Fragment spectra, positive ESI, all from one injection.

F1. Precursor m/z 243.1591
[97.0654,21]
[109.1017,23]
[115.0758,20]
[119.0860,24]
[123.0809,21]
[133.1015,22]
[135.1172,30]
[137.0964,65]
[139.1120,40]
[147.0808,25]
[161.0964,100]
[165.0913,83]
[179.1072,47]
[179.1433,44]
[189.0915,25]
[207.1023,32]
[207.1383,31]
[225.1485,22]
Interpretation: Likely formula C13H22O4 ([M+H]+, ion C13H23O4+). Confidence 0.88. RT 11.1 min.
Assigned peaks: 97.0654 C6H9O+; 109.1017 C8H13+; 115.0758 C6H11O2+; 119.0860 C9H11+; 123.0809 C8H11O+; 133.1015 C10H13+; 135.1172 C10H15+; 137.0964 C9H13O+; 139.1120 C9H15O+; 147.0808 C10H11O+; 161.0964 C11H13O+; 165.0913 C10H13O2+; 179.1072 C11H15O2+; 179.1433 C12H19O+; 207.1383 C13H19O2+; 225.1485 C13H21O3+

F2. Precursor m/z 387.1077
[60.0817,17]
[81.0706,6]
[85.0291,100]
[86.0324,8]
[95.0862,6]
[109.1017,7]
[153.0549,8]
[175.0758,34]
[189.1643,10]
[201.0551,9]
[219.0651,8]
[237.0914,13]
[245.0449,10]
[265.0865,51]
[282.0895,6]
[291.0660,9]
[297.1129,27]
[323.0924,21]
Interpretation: Tentative composition C20H19O8+. Confidence 0.83. RT 11.1 min.
Assigned peaks: 81.0706 C6H9+; 85.0291 C4H5O2+; 95.0862 C7H11+; 109.1017 C8H13+; 153.0549 C8H9O3+; 175.0758 C11H11O2+; 201.0551 C12H9O3+; 219.0651 C12H11O4+; 237.0914 C16H13O2+; 245.0449 C13H9O5+; 265.0865 C17H13O3+; 291.0660 C18H11O4+; 297.1129 C18H17O4+; 323.0924 C19H15O5+

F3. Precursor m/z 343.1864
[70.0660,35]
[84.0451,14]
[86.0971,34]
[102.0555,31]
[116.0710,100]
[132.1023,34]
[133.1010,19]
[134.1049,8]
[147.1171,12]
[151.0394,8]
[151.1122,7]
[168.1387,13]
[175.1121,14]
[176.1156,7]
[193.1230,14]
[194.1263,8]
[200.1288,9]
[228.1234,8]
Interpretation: Likely formula C16H26N2O6 ([M+H]+, ion C16H27N2O6+). Class: Carboxylic acids and derivatives. Confidence 0.93. RT 11.1 min.
Assigned peaks: 70.0660 C4H8N+; 84.0451 C4H6NO+; 86.0971 C5H12N+; 102.0555 C4H8NO2+; 116.0710 C5H10NO2+; 132.1023 C6H14NO2+; 133.1010 C10H13+; 147.1171 C11H15+; 151.0394 C8H7O3+; 151.1122 C10H15O+; 168.1387 C10H18NO+; 175.1121 C12H15O+; 193.1230 C12H17O2+; 200.1288 C10H18NO3+; 228.1234 C11H18NO4+

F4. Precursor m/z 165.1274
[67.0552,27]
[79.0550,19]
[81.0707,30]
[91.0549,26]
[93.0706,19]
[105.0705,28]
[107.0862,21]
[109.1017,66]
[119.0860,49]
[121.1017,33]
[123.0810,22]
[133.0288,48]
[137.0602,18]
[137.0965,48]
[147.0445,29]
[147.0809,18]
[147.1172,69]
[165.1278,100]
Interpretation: Level 4: C11H17O+. RT 11.1 min.
Assigned peaks: 67.0552 C5H7+; 79.0550 C6H7+; 81.0707 C6H9+; 91.0549 C7H7+; 93.0706 C7H9+; 105.0705 C8H9+; 107.0862 C8H11+; 109.1017 C8H13+; 119.0860 C9H11+; 121.1017 C9H13+; 123.0810 C8H11O+; 137.0965 C9H13O+; 147.1172 C11H15+; 165.1278 C11H17O+ (precursor)

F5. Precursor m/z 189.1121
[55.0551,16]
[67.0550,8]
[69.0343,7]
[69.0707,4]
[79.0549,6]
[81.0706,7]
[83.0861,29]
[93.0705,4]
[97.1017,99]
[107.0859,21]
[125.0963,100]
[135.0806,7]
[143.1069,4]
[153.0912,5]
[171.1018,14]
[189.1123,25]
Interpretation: [M+H]+ of Azelaic acid (C9H16O4); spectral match. O=C(O)CCCCCCCC(=O)O Lipid shorthand: FA 9:1;O2. Belongs to Fatty Acyls. RT 11.2 min.
Assigned peaks: 55.0551 C4H7+; 67.0550 C5H7+; 69.0343 C4H5O+; 69.0707 C5H9+; 79.0549 C6H7+; 81.0706 C6H9+; 83.0861 C6H11+; 93.0705 C7H9+; 97.1017 C7H13+; 107.0859 C8H11+; 125.0963 C8H13O+; 135.0806 C9H11O+; 143.1069 C8H15O2+; 153.0912 C9H13O2+; 171.1018 C9H15O3+; 189.1123 C9H17O4+ (precursor)

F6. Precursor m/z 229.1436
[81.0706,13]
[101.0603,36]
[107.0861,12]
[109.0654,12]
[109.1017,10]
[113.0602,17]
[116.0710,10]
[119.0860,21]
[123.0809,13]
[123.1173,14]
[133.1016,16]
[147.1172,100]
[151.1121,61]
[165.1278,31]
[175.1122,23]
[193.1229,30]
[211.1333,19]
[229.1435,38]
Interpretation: Likely formula C12H20O4 ([M+H]+, ion C12H21O4+). Confidence 0.97. RT 11.1 min.
Assigned peaks: 81.0706 C6H9+; 101.0603 C5H9O2+; 107.0861 C8H11+; 109.0654 C7H9O+; 109.1017 C8H13+; 113.0602 C6H9O2+; 119.0860 C9H11+; 123.0809 C8H11O+; 123.1173 C9H15+; 133.1016 C10H13+; 147.1172 C11H15+; 151.1121 C10H15O+; 165.1278 C11H17O+; 175.1122 C12H15O+; 193.1229 C12H17O2+; 211.1333 C12H19O3+; 229.1435 C12H21O4+ (precursor)

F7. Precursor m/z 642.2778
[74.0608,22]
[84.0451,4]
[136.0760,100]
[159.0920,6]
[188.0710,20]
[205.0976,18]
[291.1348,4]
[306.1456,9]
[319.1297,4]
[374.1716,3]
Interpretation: Likely formula C31H39N5O10 ([M+H]+, ion C31H40N5O10+). Class: Carboxylic acids and derivatives. Confidence 0.95. RT 11.1 min.
Possible structures for C31H39N5O10 [M+H]+ (probability): 21% CC(O)C(=O)NC(C(=O)NC(Cc1ccc(O)cc1)C(=O)NC(C(=O)NC(Cc1c[nH]c2ccccc12)C(=O)O)C(C)O)C(C)O (in silico); 79% not listed
Assigned peaks: 74.0608 C3H8NO+; 136.0760 C8H10NO+; 159.0920 C10H11N2+; 188.0710 C11H10NO2+; 205.0976 C11H13N2O2+; 306.1456 C15H20N3O4+

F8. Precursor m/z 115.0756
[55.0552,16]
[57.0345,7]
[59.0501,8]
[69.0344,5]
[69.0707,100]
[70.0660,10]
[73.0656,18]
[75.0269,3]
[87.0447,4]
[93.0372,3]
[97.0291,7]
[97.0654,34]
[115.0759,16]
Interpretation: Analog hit: Mevalolactone | CC1(O)CCOC(=O)C1 | [M+H]+ | delta -15.9949 | -O. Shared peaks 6, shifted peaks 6. Formula C6H10O2, [M+H]+. Suggests one oxygen fewer (a deoxy form). Treat the relationship as a lead only. RT 11.1 min.
Assigned peaks: 55.0552 C4H7+; 59.0501 C3H7O+; 69.0344 C4H5O+; 69.0707 C5H9+; 73.0656 C4H9O+; 87.0447 C4H7O2+; 97.0654 C6H9O+; 115.0759 C6H11O2+ (precursor)

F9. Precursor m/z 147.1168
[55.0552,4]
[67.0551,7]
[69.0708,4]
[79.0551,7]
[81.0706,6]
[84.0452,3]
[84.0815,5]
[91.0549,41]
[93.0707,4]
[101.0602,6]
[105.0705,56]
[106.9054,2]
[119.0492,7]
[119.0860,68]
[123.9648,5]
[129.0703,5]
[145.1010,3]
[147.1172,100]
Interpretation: Ion formula C11H15+; adduct and structure open. Confidence 1.00. RT 11.1 min.
Assigned peaks: 55.0552 C4H7+; 67.0551 C5H7+; 69.0708 C5H9+; 79.0551 C6H7+; 81.0706 C6H9+; 91.0549 C7H7+; 93.0707 C7H9+; 105.0705 C8H9+; 119.0860 C9H11+; 147.1172 C11H15+ (precursor)

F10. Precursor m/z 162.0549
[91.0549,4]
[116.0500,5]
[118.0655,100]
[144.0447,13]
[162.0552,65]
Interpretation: [M+H]+, C9H7NO2, OC(=O)c1c[nH]c2ccccc12, Indole-3-carboxylic acid [level 2]. (Indoles and derivatives). RT 11.2 min.
Assigned peaks: 91.0549 C7H7+; 116.0500 C8H6N+; 118.0655 C8H8N+; 144.0447 C9H6NO+; 162.0552 C9H8NO2+ (precursor)

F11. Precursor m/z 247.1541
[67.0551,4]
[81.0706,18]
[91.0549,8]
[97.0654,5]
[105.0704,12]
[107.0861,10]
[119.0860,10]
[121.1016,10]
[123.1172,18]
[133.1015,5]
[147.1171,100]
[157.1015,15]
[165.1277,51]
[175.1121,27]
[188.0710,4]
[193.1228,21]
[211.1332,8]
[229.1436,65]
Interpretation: Likely formula C12H22O5 ([M+H]+, ion C12H23O5+). Confidence 0.99. RT 11.1 min.
Possible structures for C12H22O5 [M+H]+ (probability): 43% 3-hydroxydodecanedioic acid, O=C(O)CCCCCCCCC(O)CC(=O)O; 8% 6-hydroxydodecanedioic acid, O=C(O)CCCCCC(O)CCCCC(=O)O; 5% 5-hydroxydodecanedioic acid, O=C(O)CCCCCCC(O)CCCC(=O)O; 44% not listed
Assigned peaks: 67.0551 C5H7+; 81.0706 C6H9+; 91.0549 C7H7+; 97.0654 C6H9O+; 105.0704 C8H9+; 107.0861 C8H11+; 119.0860 C9H11+; 121.1016 C9H13+; 123.1172 C9H15+; 133.1015 C10H13+; 147.1171 C11H15+; 157.1015 C12H13+; 165.1277 C11H17O+; 175.1121 C12H15O+; 193.1228 C12H17O2+; 211.1332 C12H19O3+; 229.1436 C12H21O4+

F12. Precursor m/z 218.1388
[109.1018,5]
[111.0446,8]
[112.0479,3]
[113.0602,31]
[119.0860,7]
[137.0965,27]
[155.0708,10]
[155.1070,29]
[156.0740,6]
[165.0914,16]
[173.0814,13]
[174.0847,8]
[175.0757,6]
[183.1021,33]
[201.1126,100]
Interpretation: Ion formula C10H20NO4+; adduct and structure open. Confidence 1.00. RT 11.1 min.
Assigned peaks: 109.1018 C8H13+; 111.0446 C6H7O2+; 113.0602 C6H9O2+; 119.0860 C9H11+; 137.0965 C9H13O+; 155.0708 C8H11O3+; 155.1070 C9H15O2+; 165.0914 C10H13O2+; 173.0814 C8H13O4+; 183.1021 C10H15O3+; 201.1126 C10H17O4+

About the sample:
Sample origin: Mus musculus
Acquired on: Q-Exactive
Study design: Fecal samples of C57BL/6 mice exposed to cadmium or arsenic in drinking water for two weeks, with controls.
Sample metadata: material: feces; time: 2 weeks exposure; medium: drinking water; strain: C57BL/6; method: nanoLC Q-Exactive positive DDA
Data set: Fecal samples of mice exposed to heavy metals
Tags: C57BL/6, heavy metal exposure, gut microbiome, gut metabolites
